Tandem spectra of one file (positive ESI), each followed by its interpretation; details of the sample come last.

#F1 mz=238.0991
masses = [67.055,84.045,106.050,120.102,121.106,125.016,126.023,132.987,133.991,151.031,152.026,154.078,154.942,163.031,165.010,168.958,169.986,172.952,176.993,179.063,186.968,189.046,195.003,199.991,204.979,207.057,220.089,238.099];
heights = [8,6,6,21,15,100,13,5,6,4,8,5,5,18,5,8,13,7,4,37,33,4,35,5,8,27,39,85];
C13H16ClNO, seen as [M+H]+; assigned to Ketamine, CNC1(c2ccccc2Cl)CCCCC1=O. Likely class: Benzene and substituted derivatives. Elutes at 0.4 min.
Peak formulas, by exact mass: 67.055: C5H7+; 84.045: C4H6NO+; 125.016: C7H6Cl+ chlorobenzyl; 151.031: C9H8Cl+; 152.026: C8H7ClN+; 163.031: C10H8Cl+; 165.010: C9H6ClO+; 179.063: C11H12Cl+; 207.057: C12H12ClO+; 220.089: C13H15ClN+; 238.099: C13H17ClNO+ (precursor)
Chance of each structure for C13H16ClNO [M+H]+: Ketamine, CNC1(c2ccccc2Cl)CCCCC1=O (0.92); something else (0.08)

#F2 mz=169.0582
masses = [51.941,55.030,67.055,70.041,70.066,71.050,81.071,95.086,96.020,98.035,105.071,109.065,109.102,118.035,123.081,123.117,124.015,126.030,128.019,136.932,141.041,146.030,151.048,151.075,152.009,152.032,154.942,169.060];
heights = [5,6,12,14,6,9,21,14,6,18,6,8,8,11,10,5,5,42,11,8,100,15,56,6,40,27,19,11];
Ion C5H10N2NaO3+, likely [M+Na]+ of C5H10N2O3; structure open. Likely class: Carboxylic acids and derivatives. Elutes at 0.4 min.
Peak formulas, by exact mass: 55.030: C2H3N2+; 67.055: C5H7+; 70.066: C4H8N+; 71.050: C4H7O+; 151.048: C5H8N2NaO2+; 152.032: C5H7NNaO3+; 169.060: C5H10N2NaO3+ (precursor)
Chance of each structure for C5H10N2O3 [M+Na]+: Glutamine, NC(=O)CCC(N)C(=O)O (0.42); something else (0.58)

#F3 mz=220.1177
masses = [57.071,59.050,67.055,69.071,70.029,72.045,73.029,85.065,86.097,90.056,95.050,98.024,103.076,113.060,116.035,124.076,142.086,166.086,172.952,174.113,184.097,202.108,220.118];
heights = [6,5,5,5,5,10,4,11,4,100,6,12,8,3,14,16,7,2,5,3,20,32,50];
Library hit: pantothenic acid; C9H17NO5; [M+H]+; CC(C)(CO)C(O)C(=O)NCCC(=O)O. (Organic oxygen compounds > Organooxygen compounds). Elutes at 0.5 min.
Peak formulas, by exact mass: 57.071: C4H9+; 59.050: C3H7O+; 67.055: C5H7+; 69.071: C5H9+; 70.029: C3H4NO+; 72.045: C3H6NO+; 73.029: C3H5O2+; 85.065: C5H9O+; 86.097: C5H12N+; 90.056: C3H8NO2+; 95.050: C6H7O+; 98.024: C4H4NO2+; 103.076: C5H11O2+ from *C(O)C(C)(C)CO; 113.060: C6H9O2+; 116.035: C4H6NO3+ from *C(=O)NCCC(=O)O; 124.076: C7H10NO+; 142.086: C7H12NO2+; 166.086: C9H12NO2+; 174.113: C8H16NO3+; 184.097: C9H14NO3+; 202.108: C9H16NO4+; 220.118: C9H18NO5+ (precursor)

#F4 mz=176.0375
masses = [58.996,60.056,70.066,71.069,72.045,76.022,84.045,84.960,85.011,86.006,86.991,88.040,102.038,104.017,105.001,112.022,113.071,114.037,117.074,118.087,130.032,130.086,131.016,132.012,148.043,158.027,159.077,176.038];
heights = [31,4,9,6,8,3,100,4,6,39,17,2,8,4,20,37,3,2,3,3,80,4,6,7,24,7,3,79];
Composition C6H10NO3S+; not identified further. Likely class: Carboxylic acids and derivatives. Elutes at 0.5 min.
Peak formulas, by exact mass: 58.996: C2H3S+; 70.066: C4H8N+; 72.045: C3H6NO+; 84.045: C4H6NO+; 85.011: C4H5S+; 86.006: C3H4NS+; 86.991: C3H3OS+; 102.038: C4H8NS+; 105.001: C3H5O2S+; 112.022: C5H6NS+; 130.032: C5H8NOS+; 131.016: C5H7O2S+; 132.012: C4H6NO2S+; 148.043: C5H10NO2S+; 158.027: C6H8NO2S+; 176.038: C6H10NO3S+ (precursor)

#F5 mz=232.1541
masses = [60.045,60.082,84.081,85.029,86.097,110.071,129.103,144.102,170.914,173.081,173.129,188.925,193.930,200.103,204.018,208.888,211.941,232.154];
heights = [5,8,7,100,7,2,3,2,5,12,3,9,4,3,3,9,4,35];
Fragments are those of a acylcarnitine. Mass fits CAR 4:0, C11H21NO4, as [M+H]+. Branching and the place of the chain on the backbone are not determined. Elutes at 0.5 min.
Peak formulas, by exact mass: 60.045: C2H6NO+; 60.082: C3H10N+; 84.081: C5H10N+; 85.029: C4H5O2+; 86.097: C5H12N+; 173.081: C8H13O4+; 232.154: C11H22NO4+ (precursor)

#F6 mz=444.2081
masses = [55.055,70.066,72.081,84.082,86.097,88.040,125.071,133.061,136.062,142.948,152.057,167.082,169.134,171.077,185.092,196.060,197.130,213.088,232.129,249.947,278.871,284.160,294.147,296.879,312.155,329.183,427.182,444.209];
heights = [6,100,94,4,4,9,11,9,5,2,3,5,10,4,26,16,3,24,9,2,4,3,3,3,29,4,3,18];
Ion C18H30N5O8+, likely [M+H]+ of C18H29N5O8; structure open. Likely class: Polypeptides. Elutes at 0.5 min.
Peak formulas, by exact mass: 55.055: C4H7+; 70.066: C4H8N+; 72.081: C4H10N+; 84.082: C5H10N+; 88.040: C3H6NO2+; 125.071: C6H9N2O+; 133.061: C4H9N2O3+; 167.082: C8H11N2O2+; 169.134: C9H17N2O+; 171.077: C7H11N2O3+; 185.092: C8H13N2O3+; 196.060: C9H10NO4+; 213.088: C9H13N2O4+; 312.155: C14H22N3O5+; 329.183: C14H25N4O5+; 444.209: C18H30N5O8+ (precursor)
Chance of each structure for C18H29N5O8 [M+H]+: CC(C)C(NC(=O)C1CCCN1C(=O)C(N)CC(=O)O)C(=O)NC(CC(N)=O)C(=O)O (in silico) (0.18); something else (0.82)

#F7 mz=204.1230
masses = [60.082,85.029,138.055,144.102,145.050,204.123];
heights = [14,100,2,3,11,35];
Composition C9H18NO4+; not identified further. Likely class: Carboxylic acids and derivatives. Elutes at 0.5 min.
Peak formulas, by exact mass: 60.082: C3H10N+; 85.029: C4H5O2+; 145.050: C6H9O4+; 204.123: C9H18NO4+ (precursor)

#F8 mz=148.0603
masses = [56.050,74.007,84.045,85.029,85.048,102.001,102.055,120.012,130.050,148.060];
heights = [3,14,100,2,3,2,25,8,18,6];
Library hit: glutamic acid; C5H9NO4; [M+H]+; NC(CCC(=O)O)C(=O)O. Class: Organic acids and derivatives / Carboxylic acids and derivatives. Elutes at 0.5 min.
Peak formulas, by exact mass: 56.050: C3H6N+; 84.045: C4H6NO+; 85.029: C4H5O2+; 102.055: C4H8NO2+; 130.050: C5H8NO3+; 148.060: C5H10NO4+ (precursor)

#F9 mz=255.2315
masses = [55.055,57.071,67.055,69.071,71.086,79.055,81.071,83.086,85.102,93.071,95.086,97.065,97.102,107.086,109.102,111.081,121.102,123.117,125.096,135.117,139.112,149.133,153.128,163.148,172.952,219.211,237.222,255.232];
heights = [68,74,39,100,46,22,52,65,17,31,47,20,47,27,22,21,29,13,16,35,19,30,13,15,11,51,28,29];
Composition C16H31O2+; not identified further. Likely class: Fatty Acyls. Elutes at 0.6 min.
Peak formulas, by exact mass: 55.055: C4H7+; 57.071: C4H9+; 67.055: C5H7+; 69.071: C5H9+; 71.086: C5H11+; 79.055: C6H7+; 81.071: C6H9+; 83.086: C6H11+; 85.102: C6H13+; 93.071: C7H9+; 95.086: C7H11+; 97.065: C6H9O+; 97.102: C7H13+; 107.086: C8H11+; 109.102: C8H13+; 111.081: C7H11O+; 121.102: C9H13+; 123.117: C9H15+; 125.096: C8H13O+; 135.117: C10H15+; 139.112: C9H15O+; 153.128: C10H17O+; 219.211: C16H27+; 237.222: C16H29O+; 255.232: C16H31O2+ (precursor)

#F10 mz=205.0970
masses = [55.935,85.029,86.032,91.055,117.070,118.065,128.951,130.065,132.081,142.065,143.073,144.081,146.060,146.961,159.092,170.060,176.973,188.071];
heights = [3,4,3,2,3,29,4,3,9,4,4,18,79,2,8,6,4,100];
[M+H]+, C11H12N2O2, c12ccccc1[nH]cc2CC(N)C(=O)O, Tryptophan [level 2] The isomer O=C(O)CNCc1c[nH]c2ccccc12 fits about as well. Class: Organoheterocyclic compounds > Indoles and derivatives. Elutes at 0.6 min.
Peak formulas, by exact mass: 91.055: C7H7+; 117.070: C9H9+; 118.065: C8H8N+; 130.065: C9H8N+; 132.081: C9H10N+; 142.065: C10H8N+; 144.081: C10H10N+; 146.060: C9H8NO+; 159.092: C10H11N2+; 170.060: C11H8NO+; 188.071: C11H10NO2+

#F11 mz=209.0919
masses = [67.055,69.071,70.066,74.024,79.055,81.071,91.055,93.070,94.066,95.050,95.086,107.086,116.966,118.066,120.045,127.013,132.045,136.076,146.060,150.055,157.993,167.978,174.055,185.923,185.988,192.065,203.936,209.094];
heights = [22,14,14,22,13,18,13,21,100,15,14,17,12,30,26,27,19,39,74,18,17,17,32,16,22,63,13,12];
C10H12N2O3, seen as [M+H]+; assigned to Kynurenine, Nc1ccccc1C(=O)CC(N)C(=O)O. Likely class: Organooxygen compounds. Elutes at 0.7 min.
Peak formulas, by exact mass: 67.055: C5H7+; 69.071: C5H9+; 70.066: C4H8N+; 74.024: C2H4NO2+; 79.055: C6H7+; 81.071: C6H9+; 91.055: C7H7+; 93.070: C7H9+; 94.066: C6H8N+ from *c1ccccc1N; 95.050: C6H7O+; 95.086: C7H11+; 107.086: C8H11+; 118.066: C8H8N+; 120.045: C7H6NO+ from *C(=O)c1ccccc1N; 132.045: C8H6NO+; 136.076: C8H10NO+ from *CC(=O)c1ccccc1N; 146.060: C9H8NO+; 150.055: C8H8NO2+; 174.055: C10H8NO2+; 192.065: C10H10NO3+; 209.094: C10H13N2O3+ (precursor)
Chance of each structure for C10H12N2O3 [M+H]+: Kynurenine, Nc1ccccc1C(=O)CC(N)C(=O)O (0.91); something else (0.09)

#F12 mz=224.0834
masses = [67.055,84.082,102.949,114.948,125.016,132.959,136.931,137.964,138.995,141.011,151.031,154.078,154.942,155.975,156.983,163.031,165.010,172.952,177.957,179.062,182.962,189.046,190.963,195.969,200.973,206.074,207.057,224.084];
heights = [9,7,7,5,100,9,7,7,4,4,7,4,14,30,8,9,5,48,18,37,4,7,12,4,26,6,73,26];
Composition C12H15ClNO+; not identified further. Likely class: Benzene and substituted derivatives. Elutes at 0.8 min.
Peak formulas, by exact mass: 67.055: C5H7+; 84.082: C5H10N+; 125.016: C7H6Cl+; 141.011: C7H6ClO+; 151.031: C9H8Cl+; 163.031: C10H8Cl+; 179.062: C11H12Cl+; 206.074: C12H13ClN+; 207.057: C12H12ClO+; 224.084: C12H15ClNO+ (precursor)

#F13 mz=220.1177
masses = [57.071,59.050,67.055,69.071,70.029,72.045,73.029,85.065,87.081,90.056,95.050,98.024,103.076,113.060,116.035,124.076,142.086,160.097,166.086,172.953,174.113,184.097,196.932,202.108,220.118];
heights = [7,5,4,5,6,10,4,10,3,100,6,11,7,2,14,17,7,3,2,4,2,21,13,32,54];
Putatively pantothenic acid (C9H17NO5, [M+H]+): O=C(NCCC(=O)O)C(O)C(C)(C)CO. Belongs to Organic oxygen compounds > Organooxygen compounds. Elutes at 0.8 min.
Peak formulas, by exact mass: 57.071: C4H9+; 59.050: C3H7O+; 67.055: C5H7+; 69.071: C5H9+; 70.029: C3H4NO+; 72.045: C3H6NO+; 73.029: C3H5O2+; 85.065: C5H9O+; 87.081: C5H11O+; 90.056: C3H8NO2+; 95.050: C6H7O+; 98.024: C4H4NO2+; 103.076: C5H11O2+ from *C(O)C(C)(C)CO; 113.060: C6H9O2+; 116.035: C4H6NO3+ from *C(=O)NCCC(=O)O; 124.076: C7H10NO+; 142.086: C7H12NO2+; 166.086: C9H12NO2+; 174.113: C8H16NO3+; 184.097: C9H14NO3+; 202.108: C9H16NO4+; 220.118: C9H18NO5+ (precursor)

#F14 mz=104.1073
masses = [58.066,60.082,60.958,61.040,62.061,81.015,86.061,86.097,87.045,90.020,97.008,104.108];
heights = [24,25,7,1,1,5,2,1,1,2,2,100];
Composition C5H14NO+; not identified further. Likely class: Organonitrogen compounds. Elutes at 0.9 min.
Peak formulas, by exact mass: 58.066: C3H8N+; 60.082: C3H10N+; 104.108: C5H14NO+ (precursor)

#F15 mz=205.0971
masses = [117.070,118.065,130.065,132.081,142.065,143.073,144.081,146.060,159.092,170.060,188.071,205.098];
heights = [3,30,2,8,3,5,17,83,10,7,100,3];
Neutral formula C11H12N2O2 ([M+H]+); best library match Tryptophan, SMILES c1cccc2c(CC(N)C(=O)O)c[nH]c12. The isomer O=C(O)CNCc1c[nH]c2ccccc12 fits about as well. (Organoheterocyclic compounds > Indoles and derivatives). Elutes at 1.0 min.
Peak formulas, by exact mass: 117.070: C9H9+; 118.065: C8H8N+; 130.065: C9H8N+; 132.081: C9H10N+; 142.065: C10H8N+; 144.081: C10H10N+; 146.060: C9H8NO+; 159.092: C10H11N2+; 170.060: C11H8NO+; 188.071: C11H10NO2+; 205.098: C11H13N2O2+ (precursor)

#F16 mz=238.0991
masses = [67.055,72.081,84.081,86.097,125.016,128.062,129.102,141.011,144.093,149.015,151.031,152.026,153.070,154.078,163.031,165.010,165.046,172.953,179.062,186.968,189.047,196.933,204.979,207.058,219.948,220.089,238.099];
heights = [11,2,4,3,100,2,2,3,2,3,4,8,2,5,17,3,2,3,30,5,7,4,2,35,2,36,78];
Neutral formula C13H16ClNO ([M+H]+); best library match Ketamine, SMILES C1CCC(=O)C(NC)(c2ccccc2Cl)C1. Compound class: Benzenoids / Benzene and substituted derivatives. Elutes at 1.0 min.
Peak formulas, by exact mass: 67.055: C5H7+; 125.016: C7H6Cl+ chlorobenzyl; 141.011: C7H6ClO+; 149.015: C9H6Cl+; 151.031: C9H8Cl+; 152.026: C8H7ClN+; 163.031: C10H8Cl+; 165.010: C9H6ClO+; 179.062: C11H12Cl+; 189.047: C12H10Cl+; 207.058: C12H12ClO+; 220.089: C13H15ClN+; 238.099: C13H17ClNO+ (precursor)

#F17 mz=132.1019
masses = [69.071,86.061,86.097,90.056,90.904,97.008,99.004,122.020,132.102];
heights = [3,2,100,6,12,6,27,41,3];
Ion C6H14NO2+, likely [M+H]+ of C6H13NO2; structure open. Likely class: Carboxylic acids and derivatives. Elutes at 1.0 min.
Peak formulas, by exact mass: 86.097: C5H12N+; 90.056: C3H8NO2+; 132.102: C6H14NO2+ (precursor)
Chance of each structure for C6H13NO2 [M+H]+: Leucine, CC(C)CC(N)C(=O)O (0.25); Isoleucine, CCC(C)C(N)C(=O)O (0.13); Norleucine, CCCCC(N)C(=O)O (0.03); something else (0.59)

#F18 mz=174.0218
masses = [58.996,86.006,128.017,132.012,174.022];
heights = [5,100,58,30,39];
Ion C6H8NO3S+, likely [M+H]+ of C6H7NO3S; structure open. Elutes at 1.1 min.
Peak formulas, by exact mass: 58.996: C2H3S+; 86.006: C3H4NS+; 128.017: C5H6NOS+; 132.012: C4H6NO2S+; 174.022: C6H8NO3S+ (precursor)
Chance of each structure for C6H7NO3S [M+H]+: CC(=O)C1=NC(C(=O)O)CS1 (in silico) (0.21); 7-oxo-4-thia-1-azabicyclo[3.2.0]heptane-2-carboxylic acid, O=C(O)C1CSC2CC(=O)N21 (0.07); something else (0.72)

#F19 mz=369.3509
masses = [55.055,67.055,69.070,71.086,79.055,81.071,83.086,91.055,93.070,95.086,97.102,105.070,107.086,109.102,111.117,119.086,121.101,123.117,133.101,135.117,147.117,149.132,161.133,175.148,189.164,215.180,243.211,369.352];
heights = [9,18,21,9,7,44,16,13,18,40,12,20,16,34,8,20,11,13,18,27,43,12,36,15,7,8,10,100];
Composition C27H45+; not identified further. Likely class: Steroids and steroid derivatives. Elutes at 1.1 min.
Peak formulas, by exact mass: 55.055: C4H7+; 67.055: C5H7+; 69.070: C5H9+; 71.086: C5H11+; 79.055: C6H7+; 81.071: C6H9+; 83.086: C6H11+; 91.055: C7H7+; 93.070: C7H9+; 95.086: C7H11+; 97.102: C7H13+; 105.070: C8H9+; 107.086: C8H11+; 109.102: C8H13+; 111.117: C8H15+; 119.086: C9H11+; 121.101: C9H13+; 123.117: C9H15+; 133.101: C10H13+; 135.117: C10H15+; 147.117: C11H15+; 149.132: C11H17+; 161.133: C12H17+; 175.148: C13H19+; 189.164: C14H21+; 215.180: C16H23+; 243.211: C18H27+; 369.352: C27H45+ (precursor)

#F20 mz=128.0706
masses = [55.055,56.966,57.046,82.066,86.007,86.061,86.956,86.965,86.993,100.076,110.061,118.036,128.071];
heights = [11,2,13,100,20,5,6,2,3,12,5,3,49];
Composition C6H10NO2+; not identified further. Elutes at 1.2 min.
Peak formulas, by exact mass: 55.055: C4H7+; 82.066: C5H8N+; 86.061: C4H8NO+; 100.076: C5H10NO+; 110.061: C6H8NO+; 128.071: C6H10NO2+ (precursor)

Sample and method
Source: Mus musculus
Instrument: Q Exactive Plus
Health: influenza
Method: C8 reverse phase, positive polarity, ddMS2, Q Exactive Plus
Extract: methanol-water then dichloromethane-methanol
Latitude and longitude as deposited: 35.19 N, 97.44 W
Material: lung tissue
Treatment: influenza A virus infection
Data set: Influenza Lung Plasma Pos ddMS2 05082020
